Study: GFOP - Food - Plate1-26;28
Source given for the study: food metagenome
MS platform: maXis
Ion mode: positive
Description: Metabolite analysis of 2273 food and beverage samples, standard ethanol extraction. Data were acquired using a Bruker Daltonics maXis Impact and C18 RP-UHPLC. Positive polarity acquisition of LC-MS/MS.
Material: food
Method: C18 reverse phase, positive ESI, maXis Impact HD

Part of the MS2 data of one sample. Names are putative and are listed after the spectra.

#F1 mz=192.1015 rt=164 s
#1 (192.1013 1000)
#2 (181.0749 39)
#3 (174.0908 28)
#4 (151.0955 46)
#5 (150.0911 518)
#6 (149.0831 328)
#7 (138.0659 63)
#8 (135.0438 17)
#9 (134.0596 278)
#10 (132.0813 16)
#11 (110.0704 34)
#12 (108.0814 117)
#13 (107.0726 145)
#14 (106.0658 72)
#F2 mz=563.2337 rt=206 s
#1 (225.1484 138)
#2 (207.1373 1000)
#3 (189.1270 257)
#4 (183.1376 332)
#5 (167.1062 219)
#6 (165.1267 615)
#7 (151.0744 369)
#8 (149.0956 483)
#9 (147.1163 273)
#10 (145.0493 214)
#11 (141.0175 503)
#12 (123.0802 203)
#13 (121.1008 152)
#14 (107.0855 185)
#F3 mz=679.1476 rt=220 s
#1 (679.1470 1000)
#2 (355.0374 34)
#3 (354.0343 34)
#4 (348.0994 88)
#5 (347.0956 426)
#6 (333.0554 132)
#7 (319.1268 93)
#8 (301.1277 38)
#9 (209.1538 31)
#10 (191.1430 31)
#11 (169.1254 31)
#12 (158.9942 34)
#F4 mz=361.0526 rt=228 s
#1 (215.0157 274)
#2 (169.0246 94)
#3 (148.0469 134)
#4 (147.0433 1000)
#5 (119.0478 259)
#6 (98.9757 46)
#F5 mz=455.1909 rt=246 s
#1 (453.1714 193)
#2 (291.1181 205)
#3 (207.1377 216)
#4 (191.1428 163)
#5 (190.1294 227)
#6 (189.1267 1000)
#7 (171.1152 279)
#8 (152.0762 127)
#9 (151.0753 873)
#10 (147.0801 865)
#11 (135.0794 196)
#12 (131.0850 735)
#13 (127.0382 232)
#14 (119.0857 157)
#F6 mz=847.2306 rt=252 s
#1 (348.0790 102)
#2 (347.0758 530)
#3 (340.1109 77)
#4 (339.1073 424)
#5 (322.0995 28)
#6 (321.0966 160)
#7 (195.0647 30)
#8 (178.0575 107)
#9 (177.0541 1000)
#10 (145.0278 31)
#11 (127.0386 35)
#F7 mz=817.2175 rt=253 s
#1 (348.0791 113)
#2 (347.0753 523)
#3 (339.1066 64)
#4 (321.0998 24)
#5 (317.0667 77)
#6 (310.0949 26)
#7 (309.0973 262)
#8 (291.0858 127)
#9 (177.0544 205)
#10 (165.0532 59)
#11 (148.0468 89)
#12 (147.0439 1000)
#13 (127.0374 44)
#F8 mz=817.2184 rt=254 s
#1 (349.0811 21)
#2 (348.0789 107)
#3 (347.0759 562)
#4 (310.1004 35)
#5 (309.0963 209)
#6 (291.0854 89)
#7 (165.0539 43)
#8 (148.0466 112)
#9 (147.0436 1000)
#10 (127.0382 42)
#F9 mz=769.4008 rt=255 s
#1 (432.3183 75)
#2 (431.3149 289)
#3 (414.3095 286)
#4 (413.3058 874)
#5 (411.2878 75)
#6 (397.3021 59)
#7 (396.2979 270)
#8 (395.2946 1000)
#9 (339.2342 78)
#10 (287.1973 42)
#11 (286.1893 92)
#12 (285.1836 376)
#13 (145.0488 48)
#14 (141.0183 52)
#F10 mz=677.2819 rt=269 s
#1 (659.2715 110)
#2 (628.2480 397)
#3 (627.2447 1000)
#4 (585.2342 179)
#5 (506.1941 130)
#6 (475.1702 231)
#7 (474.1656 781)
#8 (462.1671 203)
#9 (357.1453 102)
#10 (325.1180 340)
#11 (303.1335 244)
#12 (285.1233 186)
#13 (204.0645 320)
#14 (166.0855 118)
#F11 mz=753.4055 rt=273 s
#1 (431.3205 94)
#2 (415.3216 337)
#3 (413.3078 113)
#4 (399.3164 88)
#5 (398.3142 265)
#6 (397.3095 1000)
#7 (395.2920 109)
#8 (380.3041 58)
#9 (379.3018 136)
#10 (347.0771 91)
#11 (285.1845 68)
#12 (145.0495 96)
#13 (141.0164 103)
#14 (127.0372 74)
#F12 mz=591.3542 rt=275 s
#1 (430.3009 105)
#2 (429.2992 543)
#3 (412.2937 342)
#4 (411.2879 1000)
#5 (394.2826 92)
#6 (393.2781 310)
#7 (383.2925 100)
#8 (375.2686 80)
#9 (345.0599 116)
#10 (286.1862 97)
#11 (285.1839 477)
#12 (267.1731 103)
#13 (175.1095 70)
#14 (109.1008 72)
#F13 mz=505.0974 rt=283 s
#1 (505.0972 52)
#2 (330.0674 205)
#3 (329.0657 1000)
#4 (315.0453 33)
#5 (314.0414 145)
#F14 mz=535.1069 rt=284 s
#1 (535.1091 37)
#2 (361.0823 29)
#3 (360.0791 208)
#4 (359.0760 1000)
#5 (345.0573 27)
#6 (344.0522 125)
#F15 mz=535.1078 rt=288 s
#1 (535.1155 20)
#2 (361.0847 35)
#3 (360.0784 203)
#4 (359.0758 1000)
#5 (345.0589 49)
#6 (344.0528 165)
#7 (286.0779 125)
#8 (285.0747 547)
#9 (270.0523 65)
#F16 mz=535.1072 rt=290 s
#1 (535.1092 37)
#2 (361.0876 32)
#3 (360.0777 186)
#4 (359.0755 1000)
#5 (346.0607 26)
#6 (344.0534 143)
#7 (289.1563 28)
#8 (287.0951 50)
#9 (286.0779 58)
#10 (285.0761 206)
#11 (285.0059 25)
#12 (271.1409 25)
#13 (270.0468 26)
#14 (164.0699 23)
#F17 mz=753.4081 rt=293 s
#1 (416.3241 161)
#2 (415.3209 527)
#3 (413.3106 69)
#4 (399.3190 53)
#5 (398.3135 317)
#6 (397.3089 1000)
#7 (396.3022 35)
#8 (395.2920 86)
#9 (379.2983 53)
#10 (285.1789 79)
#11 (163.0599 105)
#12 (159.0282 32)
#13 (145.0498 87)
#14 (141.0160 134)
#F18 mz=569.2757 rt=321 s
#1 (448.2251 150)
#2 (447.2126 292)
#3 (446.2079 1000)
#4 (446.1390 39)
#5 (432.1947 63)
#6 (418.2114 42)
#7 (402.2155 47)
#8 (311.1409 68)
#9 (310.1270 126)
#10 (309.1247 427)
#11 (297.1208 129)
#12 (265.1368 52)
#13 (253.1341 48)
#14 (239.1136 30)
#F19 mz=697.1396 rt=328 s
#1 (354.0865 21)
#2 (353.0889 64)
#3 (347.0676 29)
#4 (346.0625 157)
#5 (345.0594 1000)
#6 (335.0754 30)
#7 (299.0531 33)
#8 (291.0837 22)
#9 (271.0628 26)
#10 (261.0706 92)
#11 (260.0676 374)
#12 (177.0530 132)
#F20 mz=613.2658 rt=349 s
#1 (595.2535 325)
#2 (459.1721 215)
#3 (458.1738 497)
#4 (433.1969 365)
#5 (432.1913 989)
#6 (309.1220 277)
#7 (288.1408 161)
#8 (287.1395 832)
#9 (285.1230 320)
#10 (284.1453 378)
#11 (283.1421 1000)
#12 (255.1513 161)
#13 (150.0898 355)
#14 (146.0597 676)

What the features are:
F1 (192.1015): Ion formula C11H14NO2+; adduct and structure open. Likely class: Pyridines and derivatives. Confidence 1.00.
Peak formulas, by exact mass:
106.0658 = C7H8N+ (loss of C4H6O2)
107.0726 = C7H9N+•
108.0814 = C7H10N+ (loss of C4H4O2)
134.0596 = C8H8NO+ (loss of C3H6O)
149.0831 = C9H11NO+•
150.0911 = C9H12NO+ (loss of C2H2O)
174.0908 = C11H12NO+ (loss of H2O)
192.1013 = C11H14NO2+ (precursor)
F2 (563.2337): Ion formula C25H39O14+; adduct and structure open. Confidence 0.99.
Peak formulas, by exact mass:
107.0855 = C8H11+
121.1008 = C9H13+
123.0802 = C8H11O+
141.0175 = C6H5O4+
145.0493 = C6H9O4+
147.1163 = C11H15+
149.0956 = C10H13O+
151.0744 = C9H11O2+
165.1267 = C11H17O+
167.1062 = C10H15O2+
183.1376 = C11H19O2+
189.1270 = C13H17O+
207.1373 = C13H19O2+
225.1484 = C13H21O3+
F3 (679.1476): Ion C28H32NaO18+, likely [M+Na]+ of C28H32O18; structure open. Likely class: Flavonoids. Confidence 0.95.
Peak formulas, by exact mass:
191.1430 = C13H19O+
209.1538 = C13H21O2+
301.1277 = C14H21O7+
679.1470 = C28H32NaO18+ (precursor)
F4 (361.0526): Ion C15H14NaO9+, likely [M+Na]+ of C15H14O9; structure open.
Peak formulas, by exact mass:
119.0478 = C8H7O+
147.0433 = C9H7O2+
169.0246 = C9H6NaO2+
215.0157 = C6H8NaO7+
Structure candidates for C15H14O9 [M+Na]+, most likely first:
2-O-acetyl-trans-coutaric acid, CC(=O)OC(C(=O)O)C(OC(=O)C=Cc1ccc(O)cc1)C(=O)O: 0.10
O=C(O)CC(C(=O)O)C(OC(=O)C=Cc1ccc(O)cc1)C(=O)O: 0.07
O=C(O)CC(CC(=O)O)(OC(=O)C=Cc1ccc(O)cc1)C(=O)O (in silico): 0.04
something else: 0.79
F5 (455.1909): Ion formula C22H31O10+; adduct and structure open.
Peak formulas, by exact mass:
119.0857 = C9H11+
127.0382 = C6H7O3+
131.0850 = C10H11+
135.0794 = C9H11O+
147.0801 = C10H11O+
151.0753 = C9H11O2+
171.1152 = C13H15+
189.1267 = C13H17O+
191.1428 = C13H19O+
207.1377 = C13H19O2+
F6 (847.2306): Ion formula C39H43O21+; adduct and structure open. Likely class: Flavonoids.
Peak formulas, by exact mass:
177.0541 = C10H9O3+
321.0966 = C16H17O7+
339.1073 = C16H19O8+
347.0758 = C17H15O8+
F7 (817.2175): Ion formula C38H41O20+; adduct and structure open. Likely class: Flavonoids.
Peak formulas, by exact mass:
127.0374 = C6H7O3+
147.0439 = C9H7O2+
165.0532 = C9H9O3+
177.0544 = C10H9O3+
291.0858 = C15H15O6+
309.0973 = C15H17O7+
317.0667 = C16H13O7+
339.1066 = C16H19O8+
347.0753 = C17H15O8+
F8 (817.2184): Ion formula C38H41O20+; adduct and structure open. Likely class: Flavonoids. Confidence 0.99.
Peak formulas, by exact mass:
127.0382 = C6H7O3+
147.0436 = C9H7O2+
165.0539 = C9H9O3+
291.0854 = C15H15O6+
309.0963 = C15H17O7+
347.0759 = C17H15O8+
F9 (769.4008): Ion formula C39H61O15+; adduct and structure open. Likely class: Steroids and steroid derivatives.
Peak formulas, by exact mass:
141.0183 = C6H5O4+
145.0488 = C6H9O4+
285.1836 = C19H25O2+
339.2342 = C16H35O7+
395.2946 = C27H39O2+
411.2878 = C27H39O3+
413.3058 = C27H41O3+
431.3149 = C27H43O4+
F10 (677.2819): Ion C35H41N4O10+, likely [M+H]+ of C35H40N4O10; structure open. Confidence 0.99.
Peak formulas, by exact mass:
166.0855 = C9H12NO2+
204.0645 = C11H10NO3+
285.1233 = C16H17N2O3+
303.1335 = C16H19N2O4+
325.1180 = C18H17N2O4+
462.1671 = C25H24N3O6+
474.1656 = C26H24N3O6+
585.2342 = C32H33N4O7+ (loss of C3H8O3)
627.2447 = C34H35N4O8+ (loss of CH6O2)
659.2715 = C35H39N4O9+ (loss of H2O)
Structure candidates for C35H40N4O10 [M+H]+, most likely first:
Ep-PxB-3, COC(=O)C1C(=O)c2c([nH]c(Cc3[nH]c(C=O)c(C)c3CCO)c2C)C1c1[nH]c(C=C2NC(=O)C(C(O)CO)=C2C)c(C)c1CCC(=O)O (in silico): 0.11
something else: 0.89
F11 (753.4055): Ion formula C39H61O14+; adduct and structure open. Likely class: Steroids and steroid derivatives.
Peak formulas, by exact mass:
145.0495 = C6H9O4+
285.1845 = C19H25O2+
347.0771 = C17H15O8+
379.3018 = C20H43O6+
395.2920 = C27H39O2+
397.3095 = C27H41O2+
415.3216 = C27H43O3+
F12 (591.3542): Ion formula C33H51O9+; adduct and structure open.
Peak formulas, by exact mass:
109.1008 = C8H13+
267.1731 = C19H23O+
285.1839 = C19H25O2+
383.2925 = C26H39O2+
393.2781 = C27H37O2+
411.2879 = C27H39O3+
429.2992 = C27H41O4+
F13 (505.0974): Ion C23H21O13+, likely [M+H]+ of C23H20O13; structure open.
Peak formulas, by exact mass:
314.0414 = C16H10O7+•
329.0657 = C17H13O7+
505.0972 = C23H21O13+ (precursor)
F14 (535.1069): Ion C24H23O14+, likely [M+H]+ of C24H22O14; structure open. Likely class: Flavonoids. Confidence 0.99.
Peak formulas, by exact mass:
344.0522 = C17H12O8+•
359.0760 = C18H15O8+
535.1091 = C24H23O14+ (precursor)
Structure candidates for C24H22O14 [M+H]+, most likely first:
COc1cc(-c2oc3cc4c(c(O)c3c(=O)c2OC)OCO4)ccc1OC1OC(C(=O)O)C(O)C(O)C1O: 0.13
something else: 0.87
F15 (535.1078): Ion C24H23O14+, likely [M+H]+ of C24H22O14; structure open. Likely class: Flavonoids. Confidence 0.95.
Peak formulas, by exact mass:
285.0747 = C16H13O5+
344.0528 = C17H12O8+•
359.0758 = C18H15O8+
Structure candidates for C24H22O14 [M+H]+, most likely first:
COc1cc(-c2oc3cc4c(c(O)c3c(=O)c2OC)OCO4)ccc1OC1OC(C(=O)O)C(O)C(O)C1O: 0.13
something else: 0.87
F16 (535.1072): Ion C24H23O14+, likely [M+H]+ of C24H22O14; structure open. Likely class: Flavonoids.
Peak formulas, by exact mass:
285.0761 = C16H13O5+
344.0534 = C17H12O8+•
359.0755 = C18H15O8+
535.1092 = C24H23O14+ (precursor)
Structure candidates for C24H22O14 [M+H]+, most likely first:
COc1cc(-c2oc3cc4c(c(O)c3c(=O)c2OC)OCO4)ccc1OC1OC(C(=O)O)C(O)C(O)C1O: 0.13
something else: 0.87
F17 (753.4081): Ion formula C39H61O14+; adduct and structure open. Likely class: Steroids and steroid derivatives.
Peak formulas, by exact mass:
145.0498 = C6H9O4+
163.0599 = C6H11O5+
379.2983 = C27H39O+
395.2920 = C27H39O2+
397.3089 = C27H41O2+
415.3209 = C27H43O3+
F18 (569.2757): Ion C33H37N4O5+, likely [M+H]+ of C33H36N4O5; structure open. Confidence 0.94.
Peak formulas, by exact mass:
253.1341 = C16H17N2O+
297.1208 = C17H17N2O3+
311.1409 = C23H19O+
402.2155 = C25H28N3O2+
418.2114 = C25H28N3O3+
432.1947 = C30H26NO2+
448.2251 = C31H30NO2+
F19 (697.1396): Ion formula C33H29O17+; adduct and structure open. Confidence 0.94.
Peak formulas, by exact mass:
177.0530 = C10H9O3+
260.0676 = C14H12O5+•
345.0594 = C17H13O8+
F20 (613.2658): Ion C34H37N4O7+, likely [M+H]+ of C34H36N4O7; structure open. Likely class: Tetrapyrroles and derivatives.
Peak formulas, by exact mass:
146.0597 = C9H8NO+
283.1421 = C17H19N2O2+
285.1230 = C16H17N2O3+
287.1395 = C16H19N2O3+
309.1220 = C18H17N2O3+
458.1738 = C31H24NO3+
595.2535 = C34H35N4O6+ (loss of H2O)
Structure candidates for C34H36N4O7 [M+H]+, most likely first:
C=CC1=C(C)C(=Cc2[nH]c(C3c4[nH]c(Cc5[nH]c(C=O)c(C)c5CC)c(C)c4C(=O)C3C(=O)O)c(CCC(=O)O)c2C)NC1=O (in silico): 0.11
something else: 0.89
